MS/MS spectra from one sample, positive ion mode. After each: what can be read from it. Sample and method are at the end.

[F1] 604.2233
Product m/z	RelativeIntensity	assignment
81.033	0.23	C5H5O+
85.028	0.50	C4H5O2+
87.007	0.21	C3H3O3+
97.028	0.45	C5H5O2+
99.044	0.22	C5H7O2+
105.018	0.22	C3H5O4+
109.028	1.00	C6H5O2+
127.039	0.84	C6H7O3+
129.018	0.07	C5H5O4+
145.050	0.12	C6H9O4+
159.029	0.27	C6H7O5+
163.075	0.11	C10H11O2+
195.102	0.16	C11H15O3+
231.051	0.08
C26H38NO15+; most likely C26H34O15 as [M+NH4]+. No structure assigned. Confidence 0.98. RT = 7.1 min

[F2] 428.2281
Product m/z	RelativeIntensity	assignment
95.086	0.08	C7H11+
119.049	0.04	C8H7O+
119.086	0.06	C9H11+
137.060	0.23	C8H9O2+
151.076	0.15	C9H11O2+
157.102	0.04
163.075	0.05	C10H11O2+
175.076	0.05	C11H11O2+
185.133	0.21	C14H17+
195.118	0.03
203.144	0.03
213.128	0.20	C15H17O+
231.138	1.00	C15H19O2+
249.149	0.91	C15H21O3+
C21H34NO8+; most likely C21H30O8 as [M+NH4]+. No structure assigned. Class: Prenol lipids. Confidence 0.94. RT = 6.3 min

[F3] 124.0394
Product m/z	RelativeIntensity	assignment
53.038	0.09	C4H5+ (C2HNO2 lost)
59.999	0.03
64.927	0.04
68.049	0.04	C4H6N+ (C2O2 lost)
80.049	1.00	C5H6N+ (CO2 lost)
83.060	0.06
90.918	0.02
96.044	0.59	C5H6NO+ (CO lost)
112.040	0.04
124.039	0.72	C6H6NO2+ (precursor)
Composition C6H6NO2+; not identified further. Confidence 1.00. RT = 6.9 min

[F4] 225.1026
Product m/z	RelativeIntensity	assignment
55.934	0.02
61.039	0.02
78.034	0.19	C5H4N+
79.041	0.08
80.049	0.02
91.054	0.02
95.036	0.02
96.044	0.24	C5H6NO+
106.029	1.00	C6H4NO+
108.044	0.04	C6H6NO+
115.948	0.02
119.072	0.02
134.047	0.15	C7H6N2O+•
225.103	0.02	C14H13N2O+ (precursor)
Composition C14H13N2O+; not identified further. Confidence 0.95. RT = 6.9 min

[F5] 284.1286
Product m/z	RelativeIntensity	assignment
66.096	0.02
72.937	0.03
95.049	0.15	C6H7O+
105.033	0.99	C7H5O+
113.963	0.11
125.059	0.03
135.044	1.00	C8H7O2+
197.035	0.02
Tentative composition C17H18NO3+. Confidence 0.81. RT = 7.5 min

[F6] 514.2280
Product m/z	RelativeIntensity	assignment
95.085	0.03
119.049	0.02
119.085	0.02
137.060	0.12	C8H9O2+
151.075	0.08	C9H11O2+
157.101	0.02
163.075	0.02
175.076	0.02
185.133	0.09	C14H17+
195.117	0.02
203.143	0.02
213.127	0.10	C15H17O+
231.138	0.73	C15H19O2+
249.148	1.00	C15H21O3+
C24H36NO11+; most likely C24H32O11 as [M+NH4]+. No structure assigned. Confidence 0.92. RT = 6.7 min

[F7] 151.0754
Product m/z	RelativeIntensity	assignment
67.054	0.06	C5H7+ (C4H4O2 lost)
68.942	0.12
68.952	0.04
68.982	0.05
77.038	0.06	C6H5+ (C3H6O2 lost)
79.054	0.04
82.014	0.13
86.992	0.25
91.054	0.04	C7H7+ (C2H4O2 lost)
95.049	1.00	C6H7O+ (C3H4O lost)
100.024	0.13
105.003	0.18
118.942	0.04
123.044	0.07	C7H7O2+ (C2H4 lost)
Composition C9H11O2+; not identified further. Confidence 1.00. RT = 7.8 min

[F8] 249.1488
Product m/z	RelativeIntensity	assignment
81.070	0.44	C6H9+
91.054	0.85	C7H7+
95.085	1.00	C7H11+
105.070	0.40	C8H9+
109.065	0.21	C7H9O+
119.049	0.64	C8H7O+
119.085	0.48	C9H11+
133.065	0.22	C9H9O+
137.060	0.94	C8H9O2+
143.086	0.39	C11H11+
151.075	0.46	C9H11O2+ (C6H10O lost)
157.101	0.57	C12H13+ (C3H8O3 lost)
170.109	0.16	C13H14+•
185.133	0.57	C14H17+ (CH2O2 + H2O lost)
Composition C15H21O3+; not identified further. Confidence 1.00. Possibly an in-source product of F2. RT = 6.3 min

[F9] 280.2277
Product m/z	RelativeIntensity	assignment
57.070	0.07	C4H9+
60.044	0.08	C2H6NO+
72.081	1.00	C4H10N+
81.070	0.09	C6H9+
95.085	0.13	C7H11+
105.070	0.17	C8H9+
107.086	0.09	C8H11+
109.101	0.11	C8H13+
114.091	0.17	C6H12NO+
119.086	0.08	C9H11+
121.101	0.09	C9H13+
147.117	0.32	C11H15+
161.133	0.08	C12H17+
203.180	0.14	C15H23+ (C2H7NO2 lost)
Composition C17H30NO2+; not identified further. Confidence 0.97. RT = 7.4 min

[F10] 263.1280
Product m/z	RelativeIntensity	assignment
91.054	0.27	C7H7+
105.070	0.33	C8H9+
117.070	0.30	C9H9+
142.078	0.30	C11H10+•
143.085	0.41	C11H11+
145.101	0.73	C11H13+
155.085	0.49	C12H11+
156.093	0.25	C12H12+•
157.101	0.57	C12H13+
168.093	0.52	C13H12+•
173.096	0.24	C12H13O+ (C3H6O3 lost)
173.132	0.23	C13H17+ (C2H2O4 lost)
183.117	1.00	C14H15+ (CH4O4 lost)
185.096	0.30	C13H13O+ (C2H6O3 lost)
Composition C15H19O4+; not identified further. Confidence 0.99. RT = 7.8 min

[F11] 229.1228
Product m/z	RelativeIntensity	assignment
91.054	0.82	C7H7+
93.070	0.90	C7H9+
105.070	0.58	C8H9+
117.070	0.35	C9H9+
119.086	0.87	C9H11+
129.070	0.39	C10H9+
131.085	0.93	C10H11+ (C5H6O2 lost)
142.078	0.72	C11H10+•
143.086	0.70	C11H11+ (C4H6O2 lost)
145.101	1.00	C11H13+ (C4H4O2 lost)
155.086	0.49	C12H11+ (C3H6O2 lost)
157.101	0.44	C12H13+ (C3H4O2 lost)
168.093	0.92	C13H12+•
183.117	0.69	C14H15+ (CH2O2 lost)
Composition C15H17O2+; not identified further. Confidence 1.00. RT = 7.3 min

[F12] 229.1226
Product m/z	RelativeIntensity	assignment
91.054	0.28	C7H7+
105.070	0.37	C8H9+
117.070	0.17	C9H9+
129.070	0.29	C10H9+
131.086	0.30	C10H11+ (C5H6O2 lost)
141.070	0.34	C11H9+ (C4H8O2 lost)
142.078	0.43	C11H10+•
143.086	0.48	C11H11+ (C4H6O2 lost)
145.101	0.95	C11H13+ (C4H4O2 lost)
153.070	0.32	C12H9+ (C3H8O2 lost)
155.086	1.00	C12H11+ (C3H6O2 lost)
156.093	0.20	C12H12+•
168.094	0.97	C13H12+•
183.117	0.77	C14H15+ (CH2O2 lost)
Composition C15H17O2+; not identified further. Confidence 1.00. RT = 7.9 min

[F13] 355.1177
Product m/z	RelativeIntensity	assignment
105.070	0.41	C8H9+
133.065	0.46	C9H9O+
135.044	0.17	C8H7O2+
147.044	0.11	C9H7O2+
149.060	0.12	C9H9O2+
161.060	0.19	C10H9O2+
163.039	0.18	C9H7O3+
165.055	0.10	C9H9O3+
167.070	0.24	C9H11O3+
178.062	0.12	C10H10O3+•
179.070	0.16	C10H11O3+
187.039	0.10	C11H7O3+
193.086	0.33	C11H13O3+
194.094	1.00	C11H14O3+•
C20H19O6+; most likely C20H18O6 as [M+H]+. No structure assigned. Confidence 0.92. RT = 6.9 min

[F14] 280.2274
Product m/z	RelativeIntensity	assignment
60.044	0.15	C2H6NO+
81.070	0.09	C6H9+
93.070	0.06	C7H9+
95.085	0.14	C7H11+
105.070	0.25	C8H9+
107.085	0.08	C8H11+
109.101	0.24	C8H13+
119.085	0.35	C9H11+
121.101	0.15	C9H13+
123.117	0.14	C9H15+
133.101	0.15	C10H13+
147.117	1.00	C11H15+
161.133	0.08	C12H17+
203.180	0.47	C15H23+ (C2H7NO2 lost)
C17H30NO2+; most likely C17H29NO2 as [M+H]+. No structure assigned. Confidence 0.78. RT = 6.6 min

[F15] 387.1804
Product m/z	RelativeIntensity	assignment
79.054	0.09
93.069	0.06
107.049	0.27	C7H7O+
121.065	0.09	C8H9O+
125.060	0.08
145.101	0.28	C11H13+
155.085	0.06
158.073	0.15	C11H10O+•
167.070	0.73	C9H11O3+
173.096	0.61	C12H13O+
181.086	1.00	C10H13O3+
195.101	0.12	C11H15O3+
201.091	0.41	C13H13O2+
233.118	0.19
C22H28O7, seen as [M+H-H2O]+. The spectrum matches Fragransin B2, COc1cc(C2OC(c3cc(OC)c(O)c(OC)c3)C(C)C2C)cc(OC)c1O (MSI level 2). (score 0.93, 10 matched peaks). RT = 7.7 min

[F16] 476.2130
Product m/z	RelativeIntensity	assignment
69.033	0.96	C4H5O+
75.044	0.05	C3H7O2+
85.028	0.55	C4H5O2+
87.044	0.75	C4H7O2+
97.028	1.00	C5H5O2+
105.070	0.07	C8H9+
115.039	0.66	C5H7O3+
127.038	0.06	C6H7O3+
133.049	0.19	C5H9O4+
133.065	0.20	C9H9O+
137.060	0.24	C8H9O2+
150.076	0.06	C5H12NO4+
165.091	0.51	C10H13O2+
189.092	0.09	C12H13O2+
C21H34NO11+; most likely C21H30O11 as [M+NH4]+. No structure assigned. Confidence 0.96. RT = 5.7 min.
Candidates for C21H30O11 [M+NH4]+, with the chance of each: 2-Methoxy-4-allylphenyl 6-O-apio-furanosyl-glucopyranoside, C=CCc1ccc(OC2OC(COC3OCC(O)(CO)C3O)C(O)C(O)C2O)c(OC)c1 50% | Gein, C=CCc1ccc(OC2OC(COC3OCC(O)C(O)C3O)C(O)C(O)C2O)c(OC)c1 4% | other 46%

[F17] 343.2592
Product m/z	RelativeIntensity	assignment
67.054	0.43	C5H7+
71.049	0.04
81.070	0.05	C6H9+
83.086	0.06	C6H11+
91.054	0.04	C7H7+
93.070	0.06	C7H9+
95.085	0.11	C7H11+
109.101	0.97	C8H13+
119.085	0.11	C9H11+
137.096	0.08	C9H13O+
155.106	1.00	C9H15O2+
172.133	0.20	C9H18NO2+
173.117	0.21	C9H17O3+
198.831	0.04
Tentative composition C18H35N2O4+. Confidence 0.83. RT = 5.7 min.
Candidates for C9H17NO2 [2M+H]+, with the chance of each: 9-oxononanamide, NC(=O)CCCCCCCC=O 30% | other 70%

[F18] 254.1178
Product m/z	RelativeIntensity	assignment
78.034	0.16	C5H4N+
79.041	0.07
80.049	0.03
95.049	0.06	C6H7O+
96.044	0.14	C5H6NO+
96.051	0.03
105.033	0.46	C7H5O+
106.029	1.00	C6H4NO+
106.037	0.32
108.044	0.06	C6H6NO+
121.065	0.46	C8H9O+
134.047	0.08
134.060	0.04	C8H8NO+
149.083	0.05
Tentative composition C16H16NO2+. Confidence 0.65. RT = 7.8 min

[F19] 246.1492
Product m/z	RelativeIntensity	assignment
55.018	1.00	C3H3O+
69.070	0.07	C5H9+
97.065	0.22	C6H9O+
118.065	0.04	C8H8N+
121.065	0.05	C8H9O+
147.080	0.01
150.092	0.16	C9H12NO+ (C6H8O lost)
Composition C15H20NO2+; not identified further. Class: Phenol ethers. Confidence 1.00. RT = 7.1 min

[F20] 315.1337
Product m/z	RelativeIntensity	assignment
78.034	0.09	C5H4N+
79.041	0.01
96.044	0.02
106.028	1.00	C6H4NO+
108.044	0.03
121.064	0.27	C8H9O+
134.047	0.05
136.076	0.02
147.055	0.02
149.083	0.02
151.075	0.01
226.086	0.05	C14H12NO2+ (C3H7NO2 lost)
228.102	0.02
255.113	0.18	C15H15N2O2+ (C2H4O2 lost)
C17H19N2O4+; most likely C17H18N2O4 as [M+H]+. No structure assigned. Confidence 0.89. RT = 5.9 min

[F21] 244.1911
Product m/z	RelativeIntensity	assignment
55.054	1.00	C4H7+
57.070	0.35	C4H9+
67.054	0.32	C5H7+
69.070	0.48	C5H9+
79.054	0.25	C6H7+
81.070	0.71	C6H9+
83.085	0.59	C6H11+
93.070	0.32	C7H9+
95.085	0.62	C7H11+
97.101	0.30	C7H13+
107.085	0.40	C8H11+
121.101	0.29	C9H13+
163.148	0.22	C12H19+ (CH7NO3 lost)
180.175	0.29	C12H22N+ (CH2O2 + H2O lost)
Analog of Brassylic acid (O=C(O)CCCCCCCCCCCC(=O)O); mass difference -0.9840, +HN -O. Likely C13H25NO3, observed as [M+H]+. Likely change: O replaced by NH (such as acid to amide). The link is tentative. RT = 7.5 min

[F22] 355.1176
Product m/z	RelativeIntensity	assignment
105.070	0.39	C8H9+
133.065	0.41	C9H9O+
145.065	0.07	C10H9O+
147.044	0.09	C9H7O2+
161.060	0.16	C10H9O2+
163.039	0.13	C9H7O3+
167.071	0.26	C9H11O3+
173.060	0.12	C11H9O2+
178.063	0.12	C10H10O3+•
179.071	0.12	C10H11O3+
187.039	0.14	C11H7O3+
193.086	0.27	C11H13O3+
194.094	1.00	C11H14O3+•
201.055	0.12	C12H9O3+
Composition C20H19O6+; not identified further. Confidence 1.00. RT = 6.0 min

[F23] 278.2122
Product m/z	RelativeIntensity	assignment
58.065	1.00	C3H8N+
60.044	0.04
105.070	0.09	C8H9+
109.064	0.04
117.070	0.05	C9H9+
119.086	0.06	C9H11+
121.065	0.11	C8H9O+
131.085	0.07	C10H11+
145.101	0.06	C11H13+
146.023	0.04
159.117	0.19	C12H15+
161.133	0.16	C12H17+
169.933	0.06
201.164	0.06
Composition C17H28NO2+; not identified further. Confidence 0.98. RT = 5.7 min.
Candidates for C17H27NO2 [M+H]+, with the chance of each: CC1CCCC2(C)CC3OC(=O)C(CN(C)C)C3C=C12 35% | CC1=CC2OC(=O)C(CN(C)C)C2CCC(C)=CCC1 5% | C=C1CCCC2(C)CC3OC(=O)C(CNCC)C3CC12 (in silico) 3% | other 57%

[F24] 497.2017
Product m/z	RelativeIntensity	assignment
85.028	0.03
95.086	0.05	C7H11+
109.028	0.04	C6H5O2+
119.086	0.04
137.060	0.20	C8H9O2+
151.075	0.12	C9H11O2+
157.101	0.05	C12H13+
163.075	0.04
175.076	0.05	C11H11O2+
185.133	0.18	C14H17+
203.143	0.03
213.128	0.17	C15H17O+
231.138	1.00	C15H19O2+
249.149	0.88	C15H21O3+
Composition C24H33O11+; not identified further. Confidence 0.99. RT = 6.8 min

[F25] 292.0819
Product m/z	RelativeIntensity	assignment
115.054	0.02
117.069	0.03
118.065	0.42	C8H8N+
130.064	0.02
131.069	0.02
142.065	0.03
143.073	0.04
144.081	0.25	C10H10N+
146.060	1.00	C9H8NO+
160.076	0.01
170.060	0.10	C11H8NO+
171.063	0.01
188.070	0.16	C11H10NO2+
C14H14NO6+; most likely C14H13NO6 as [M+H]+. No structure assigned. Confidence 0.93. RT = 5.8 min

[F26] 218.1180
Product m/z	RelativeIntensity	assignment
55.934	0.14
69.033	1.00	C4H5O+
88.968	0.02
90.947	0.03
91.054	0.02
96.961	0.02
107.950	0.02
114.971	0.07
118.065	0.12	C8H8N+
121.065	0.10	C8H9O+ (C5H7NO lost)
128.951	0.11
135.945	0.02
146.961	0.02
150.091	0.31	C9H12NO+ (C4H4O lost)
Composition C13H16NO2+; not identified further. Confidence 0.99. RT = 7.0 min.
Candidates for C13H17NO3 [M+H-H2O]+, with the chance of each: COc1ccc(C(O)CNC(=O)C2CC2)cc1 7% | COc1ccccc1C(O)CNC(=O)C1CC1 3% | other 90%

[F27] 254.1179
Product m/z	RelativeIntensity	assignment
77.038	0.04
78.034	0.04
79.041	0.01
95.049	0.10	C6H7O+
96.044	0.04
105.033	1.00	C7H5O+
106.029	0.21	C6H4NO+
121.065	0.04	C8H9O+
148.076	0.02
150.068	0.01
Tentative composition C16H16NO2+. Confidence 0.65. RT = 7.0 min

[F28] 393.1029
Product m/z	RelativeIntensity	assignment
68.997	0.06	C3HO2+
69.033	0.42	C4H5O+
81.033	0.77	C5H5O+
85.028	0.66	C4H5O2+
87.008	0.20	C3H3O3+
97.028	0.25	C5H5O2+
99.044	0.39	C5H7O2+
103.039	0.14	C4H7O3+
105.018	0.09	C3H5O4+
109.028	0.85	C6H5O2+
127.039	1.00	C6H7O3+
129.018	0.18	C5H5O4+
159.029	0.09	C6H7O5+
169.050	0.06	C8H9O4+
Composition C15H21O12+; not identified further. Confidence 0.98. RT = 7.1 min

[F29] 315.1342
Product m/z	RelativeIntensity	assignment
106.029	0.53	C6H4NO+
108.044	0.09	C6H6NO+
133.040	1.00	C7H5N2O+
135.044	0.42	C8H7O2+
165.841	0.05
241.097	0.18	C14H13N2O2+ (C3H6O2 lost)
255.113	0.06
269.093	0.21	C15H13N2O3+ (C2H6O lost)
Tentative composition C17H19N2O4+. Confidence 0.69. RT = 6.9 min

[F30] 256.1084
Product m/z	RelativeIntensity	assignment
99.055	0.08	C4H7N2O+
105.033	0.10	C7H5O+
106.029	0.38	C6H4NO+
106.037	0.10
107.032	0.24
121.065	0.21	C8H9O+
122.068	0.19
130.065	0.30	C9H8N+
157.076	1.00	C10H9N2+ (C4H5NO2 lost)
158.084	0.15	C10H10N2+•
168.081	0.10	C12H10N+ (C2H4N2O2 lost)
183.092	0.42	C12H11N2+ (C2H3NO2 lost)
185.071	0.60	C11H9N2O+ (C3H5NO lost)
185.108	0.16	C12H13N2+ (C2HNO2 lost)
C14H14N3O2+; most likely C14H13N3O2 as [M+H]+. No structure assigned. Confidence 0.92. RT = 7.4 min.
Candidates for C14H13N3O2 [M+H]+, with the chance of each: 3-(1H-indol-3-ylmethylidene)-6-methylpiperazine-2,5-dione, CC1NC(=O)C(=Cc2c[nH]c3ccccc23)NC1=O 17% | other 83%

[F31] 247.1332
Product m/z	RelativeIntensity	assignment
55.018	1.00	C3H3O+
56.021	0.18
91.054	0.22	C7H7+
97.065	0.16	C6H9O+
105.070	0.27	C8H9+
119.086	0.16	C9H11+
131.086	0.29	C10H11+
142.078	0.18	C11H10+•
143.086	0.22	C11H11+
145.101	0.44	C11H13+
155.086	0.36	C12H11+ (C3H8O3 lost)
168.094	0.36	C13H12+•
173.133	0.20	C13H17+ (C2H2O3 lost)
183.117	0.50	C14H15+ (CH2O2 + H2O lost)
Composition C15H19O3+; not identified further. Confidence 1.00. RT = 7.1 min

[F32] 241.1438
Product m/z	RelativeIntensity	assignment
55.054	0.61	C4H7+
68.997	0.14	C3HO2+
79.054	0.11	C6H7+
81.070	0.19	C6H9+
83.085	0.51	C6H11+
91.054	0.37	C7H7+
93.070	0.24	C7H9+
95.049	0.51	C6H7O+
107.085	0.75	C8H11+
109.065	0.45	C7H9O+
111.080	1.00	C7H11O+
125.096	0.21	C8H13O+
135.081	0.11	C9H11O+
153.091	0.45	C9H13O2+ (C4H8O2 lost)
C13H21O4+; most likely C13H20O4 as [M+H]+. No structure assigned. Confidence 0.92. RT = 7.3 min

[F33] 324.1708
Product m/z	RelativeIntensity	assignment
69.070	1.00	C5H9+
130.065	0.19	C9H8N+
156.068	0.16	C10H8N2+•
157.076	0.39	C10H9N2+
169.076	0.20	C11H9N2+
183.092	0.31	C12H11N2+
185.071	0.75	C11H9N2O+
185.108	0.22	C12H13N2+
197.071	0.11	C12H9N2O+
228.114	0.10	C13H14N3O+ (C6H8O lost)
239.082	0.12	C14H11N2O2+ (C5H11N lost)
255.100	0.24	C14H13N3O2+•
256.108	0.80	C14H14N3O2+ (C5H8 lost)
268.109	0.25
[M+H]+ of neoechinulin A (C19H21N3O2); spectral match. C=CC(C)(C)c1[nH]c2ccccc2c1C=C1NC(=O)C(C)NC1=O Could also be C=CC(C)(C)c1[nH]c2ccccc2c1Cc1[nH]c(=O)c(C)nc1O. RT = 7.4 min

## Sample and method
Source: Piper
Mass spectrometer: Orbitrap ID-X
Preparation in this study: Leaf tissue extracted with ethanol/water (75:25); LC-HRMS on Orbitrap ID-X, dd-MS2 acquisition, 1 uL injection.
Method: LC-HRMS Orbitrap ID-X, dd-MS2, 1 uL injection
Material: leaf
Extract: ethanol/water 75:25
Data set: Piper Plants LC-HRMS Screening
Tags: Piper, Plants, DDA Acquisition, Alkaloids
